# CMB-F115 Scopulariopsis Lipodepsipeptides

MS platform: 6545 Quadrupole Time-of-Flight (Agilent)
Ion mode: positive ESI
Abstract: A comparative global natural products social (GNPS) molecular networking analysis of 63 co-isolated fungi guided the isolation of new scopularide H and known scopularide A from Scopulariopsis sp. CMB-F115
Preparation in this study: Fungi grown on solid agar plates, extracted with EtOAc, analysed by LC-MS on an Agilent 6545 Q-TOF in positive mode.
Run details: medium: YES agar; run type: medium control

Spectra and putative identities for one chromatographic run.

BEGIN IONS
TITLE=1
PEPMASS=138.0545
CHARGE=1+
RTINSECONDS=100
52.951 5
53.040 7 C4H5+
55.935 7
58.065 1
65.039 13 C5H5+
66.045 5
67.053 4 C5H7+
70.040 1
70.063 4
72.936 6
74.935 1
78.035 21 C5H4N+
81.056 2
81.938 36
82.935 2
84.089 1
92.050 54 C6H6N+
93.058 2
94.065 69 C6H8N+
95.065 4
96.040 2
96.077 2
96.924 4
96.939 1
106.029 3
109.942 4
110.059 5 C6H8NO+
120.078 1
120.948 1
136.038 2
138.056 100 C7H8NO2+ (precursor)
END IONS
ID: The ion is C7H8NO2+. Likely class: Pyridines and derivatives.

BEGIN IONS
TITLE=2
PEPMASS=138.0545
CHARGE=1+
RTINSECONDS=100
51.024 59 C4H3+
51.940 10
52.030 38
52.948 10
53.040 16 C4H5+
54.041 11
55.935 90
56.935 12
60.987 8
63.022 11 C5H3+
65.038 96 C5H5+
66.034 35 C4H4N+
66.043 33
67.041 28
67.055 41 C5H7+
67.983 5
68.051 9
72.937 14
77.045 7
78.033 55 C5H4N+
79.041 73
80.046 16
81.937 61
84.082 13
89.039 16
92.051 100 C6H6N+
93.057 37
94.067 34
95.069 24
106.947 12
END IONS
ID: The ion is C7H8NO2+. Likely class: Pyridines and derivatives.

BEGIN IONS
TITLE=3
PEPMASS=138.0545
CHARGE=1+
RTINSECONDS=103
51.020 3
52.945 6
54.042 2
55.058 2
55.934 44
65.036 10
66.039 3
67.056 8 C5H7+
78.034 29 C5H4N+
78.083 3
79.039 3
80.998 4 C4HO2+
81.938 41
83.927 3
92.050 67 C6H6N+
93.056 23
94.065 61 C6H8N+
95.061 6
96.062 5
96.076 5
97.037 4
97.077 3
98.934 13
99.055 2
106.029 5 C6H4NO+
121.952 2
138.056 100 C7H8NO2+ (precursor)
END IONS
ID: The ion is C7H8NO2+. Likely class: Pyridines and derivatives.

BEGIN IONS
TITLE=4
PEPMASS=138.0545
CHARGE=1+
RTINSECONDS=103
51.023 71 C4H3+
51.941 14
52.017 16 C3H2N+
52.031 80
53.037 72 C4H5+
55.049 16
55.934 71
56.935 8
56.967 5
58.064 12
65.039 64 C5H5+
66.036 19
66.045 20
67.037 6
67.051 11
68.976 7
73.977 10
77.038 26 C6H5+
78.034 100 C5H4N+
79.041 73
80.051 21 C5H6N+
81.053 19
81.933 3
92.051 23 C6H6N+
93.057 33
94.064 21 C6H8N+
98.076 14
END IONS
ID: The ion is C7H8NO2+. Likely class: Pyridines and derivatives.

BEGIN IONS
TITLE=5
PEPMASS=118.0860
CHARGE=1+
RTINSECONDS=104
53.937 2
58.036 4
58.065 78 C3H8N+
59.073 100
60.073 3
65.014 4
67.029 5
74.058 2
77.038 19
78.041 2
90.902 6
91.053 10
93.069 10
93.862 1
94.040 19
95.041 2
100.938 4
102.050 3
103.054 34
104.058 5
105.069 4
118.086 53 C5H12NO2+ (precursor)
END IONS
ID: The ion is C5H12NO2+.

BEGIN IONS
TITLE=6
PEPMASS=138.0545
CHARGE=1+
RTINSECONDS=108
51.027 2
52.949 3
55.933 6
56.049 3 C3H6N+
56.966 7
64.987 1
65.040 4 C5H5+
67.055 8 C5H7+
70.026 1
72.935 4
78.034 18 C5H4N+
81.938 17
83.930 2
92.051 24
93.061 8
93.918 1
93.974 1
94.066 43 C6H8N+
95.060 5
96.044 5 C5H6NO+
96.074 4
109.077 3
109.945 2
110.062 3
113.034 3
120.044 7 C7H6NO+
123.058 2
136.038 2
138.055 100 C7H8NO2+ (precursor)
END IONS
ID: The ion is C7H8NO2+. Likely class: Pyridines and derivatives.

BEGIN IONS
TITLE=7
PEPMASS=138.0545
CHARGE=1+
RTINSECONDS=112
53.003 2
53.040 5 C4H5+
55.932 2
65.038 9 C5H5+
67.040 5
67.054 4 C5H7+
68.058 3
70.068 5
72.937 2
77.038 2 C6H5+
78.034 13 C5H4N+
81.054 5
81.938 18
92.051 54 C6H6N+
93.055 13
94.065 62 C6H8N+
95.070 8
96.078 3
109.941 2
115.054 2
120.043 3 C7H6NO+
136.040 3
138.055 100 C7H8NO2+ (precursor)
END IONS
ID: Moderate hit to Trigonelline, C[n+]1cccc(C(=O)[O-])c1; C7H7NO2 as [M+H]+. The formula is firmer than the structure. (Pyridines and derivatives)

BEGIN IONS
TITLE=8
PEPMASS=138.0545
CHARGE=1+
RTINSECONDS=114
52.947 5
53.000 4
53.039 15 C4H5+
55.933 11
56.942 8
65.039 3 C5H5+
67.055 2 C5H7+
68.061 3
70.028 5 C3H4NO+
72.937 2
78.034 31 C5H4N+
80.048 4 C5H6N+
80.078 2
81.053 3
81.939 22
82.063 7
88.941 2
92.051 46 C6H6N+
93.054 9
94.065 52 C6H8N+
95.069 7
96.081 6
96.933 4
109.078 3
110.083 6
110.142 2
120.047 7
120.951 5
122.944 2
136.039 2
138.055 100 C7H8NO2+ (precursor)
END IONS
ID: The ion is C7H8NO2+. Likely class: Pyridines and derivatives.

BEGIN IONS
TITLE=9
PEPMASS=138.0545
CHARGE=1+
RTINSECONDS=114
51.024 69 C4H3+
52.032 40
53.001 24 C3HO+
53.037 8
54.034 11
55.936 55
58.068 3
63.020 6
65.040 100 C5H5+
66.033 55 C4H4N+
66.044 18
66.986 8
67.041 25
67.051 32
68.046 13
72.938 5
77.027 16
78.034 63 C5H4N+
79.043 52
80.048 15
81.937 10
92.050 75 C6H6N+
93.061 18
94.066 91 C6H8N+
95.074 3
109.943 14
END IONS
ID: The ion is C7H8NO2+. Likely class: Pyridines and derivatives.

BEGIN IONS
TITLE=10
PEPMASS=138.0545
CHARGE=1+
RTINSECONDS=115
52.946 4
53.039 6 C4H5+
54.041 7
55.934 11
65.037 6 C5H5+
66.037 10
66.048 5
67.036 4
67.053 11 C5H7+
69.070 3
71.061 9
72.936 2
78.033 23 C5H4N+
79.039 1
80.048 9 C5H6N+
81.055 3
81.939 43
82.937 4
92.050 60 C6H6N+
93.056 11
94.027 6
94.065 80 C6H8N+
95.069 1
96.077 5
96.936 4
106.028 3
109.075 2
109.944 4
110.060 2
111.090 8
120.047 8
122.020 3
138.054 100 C7H8NO2+ (precursor)
END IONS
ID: The ion is C7H8NO2+. Likely class: Pyridines and derivatives.

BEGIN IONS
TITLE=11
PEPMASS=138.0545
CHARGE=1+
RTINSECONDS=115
50.018 8
51.023 48 C4H3+
51.940 11
52.030 5
52.947 15
53.039 15 C4H5+
53.948 13
55.934 40
56.964 9
64.031 12
65.038 70 C5H5+
66.034 25 C4H4N+
66.048 10
67.042 43
67.934 6
68.051 10
72.938 4
78.033 87 C5H4N+
79.041 100
80.051 17 C5H6N+
81.939 39
92.048 90 C6H6N+
93.055 47
93.090 9
94.065 36 C6H8N+
98.896 5
121.929 7
END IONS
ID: The ion is C7H8NO2+. Likely class: Pyridines and derivatives.

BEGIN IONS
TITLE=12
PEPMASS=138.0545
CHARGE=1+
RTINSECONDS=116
50.015 15
51.022 76 C4H3+
52.030 84
53.038 22 C4H5+
55.934 78
60.987 11
63.022 35 C5H3+
65.038 100 C5H5+
66.035 49 C4H4N+
66.044 43
67.041 61
72.938 14
78.034 94 C5H4N+
79.021 20
79.040 18
80.050 14 C5H6N+
92.049 66 C6H6N+
93.056 38
94.066 50 C6H8N+
96.080 8
99.013 21
108.043 11
END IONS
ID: The ion is C7H8NO2+. Likely class: Pyridines and derivatives.

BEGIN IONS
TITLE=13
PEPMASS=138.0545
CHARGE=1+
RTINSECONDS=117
51.024 42 C4H3+
52.018 13 C3H2N+
52.032 39
53.038 72 C4H5+
54.037 22
55.934 45
65.040 53
65.085 2
66.034 35 C4H4N+
66.070 4
67.041 21
67.054 27 C5H7+
68.052 14
71.016 9
72.940 8
78.034 100 C5H4N+
79.043 78
80.051 56 C5H6N+
81.938 28
82.068 3
82.941 7
92.051 24 C6H6N+
93.061 17
94.065 17 C6H8N+
95.069 7
105.020 11
106.917 18
END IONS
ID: The ion is C7H8NO2+. Likely class: Pyridines and derivatives.

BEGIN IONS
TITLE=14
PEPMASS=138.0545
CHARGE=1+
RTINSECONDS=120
53.038 3
53.946 3
55.935 5
65.039 1
67.055 3 C5H7+
68.058 2
69.062 1
78.034 14 C5H4N+
78.948 7
79.035 4
81.056 4
81.937 19
91.949 2
92.050 62 C6H6N+
94.023 3
94.066 76 C6H8N+
95.068 6
95.086 4
96.078 2
97.063 2
106.026 2
113.000 3
122.945 3
136.036 12
138.055 100 C7H8NO2+ (precursor)
END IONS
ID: The ion is C7H8NO2+. Likely class: Pyridines and derivatives.

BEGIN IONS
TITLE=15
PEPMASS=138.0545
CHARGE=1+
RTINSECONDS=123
51.023 43 C4H3+
52.018 12 C3H2N+
52.031 97
53.037 27
54.042 18
55.054 8 C4H7+
55.935 17
56.048 16 C3H6N+
60.986 9
65.038 96 C5H5+
66.033 70 C4H4N+
66.044 71
67.042 8
67.054 14 C5H7+
68.049 6
77.026 17
78.034 100 C5H4N+
79.040 24
80.050 17 C5H6N+
92.049 63 C6H6N+
93.055 61
94.063 28
110.064 13
111.064 12
138.056 2 C7H8NO2+ (precursor)
END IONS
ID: The ion is C7H8NO2+. Likely class: Pyridines and derivatives.

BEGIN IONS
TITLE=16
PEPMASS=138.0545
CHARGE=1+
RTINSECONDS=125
51.025 1
52.950 3
53.001 3
53.040 5
55.937 6
66.036 1
67.055 26 C5H7+
68.041 2
68.974 2
69.002 2
71.937 3
72.935 4
78.034 27 C5H4N+
78.951 2
81.053 4
81.937 11
82.935 3
83.926 1
84.080 4
92.050 84 C6H6N+
93.056 23
94.067 61
95.068 18
96.077 9
96.921 3
109.041 8
120.954 5
136.038 6
138.055 100 C7H8NO2+ (precursor)
END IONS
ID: The ion is C7H8NO2+. Likely class: Pyridines and derivatives.

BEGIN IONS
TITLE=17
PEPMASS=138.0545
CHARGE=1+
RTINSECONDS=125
50.017 21
51.023 48 C4H3+
52.019 11 C3H2N+
52.032 49
53.039 93 C4H5+
55.934 69
56.935 7
58.007 5
65.040 94 C5H5+
66.034 38 C4H4N+
66.046 26
67.057 19
77.027 9
78.034 43 C5H4N+
79.041 100
81.937 21
82.938 13
92.050 48 C6H6N+
93.057 56
94.048 12
94.065 17 C6H8N+
95.066 12
109.077 9
END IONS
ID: The ion is C7H8NO2+. Likely class: Pyridines and derivatives.

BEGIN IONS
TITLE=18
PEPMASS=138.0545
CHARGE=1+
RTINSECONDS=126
51.024 53 C4H3+
52.031 76
52.946 10
53.039 48 C4H5+
54.042 14
55.054 4 C4H7+
55.934 49
65.039 69 C5H5+
66.033 27 C4H4N+
66.048 30
67.043 45
67.052 19
72.934 4
78.033 100 C5H4N+
79.042 48
80.047 13
81.050 14
81.937 9
92.051 36
93.044 11
93.057 32
94.065 31 C6H8N+
108.057 5
115.053 10
END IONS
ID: The ion is C7H8NO2+. Likely class: Pyridines and derivatives.
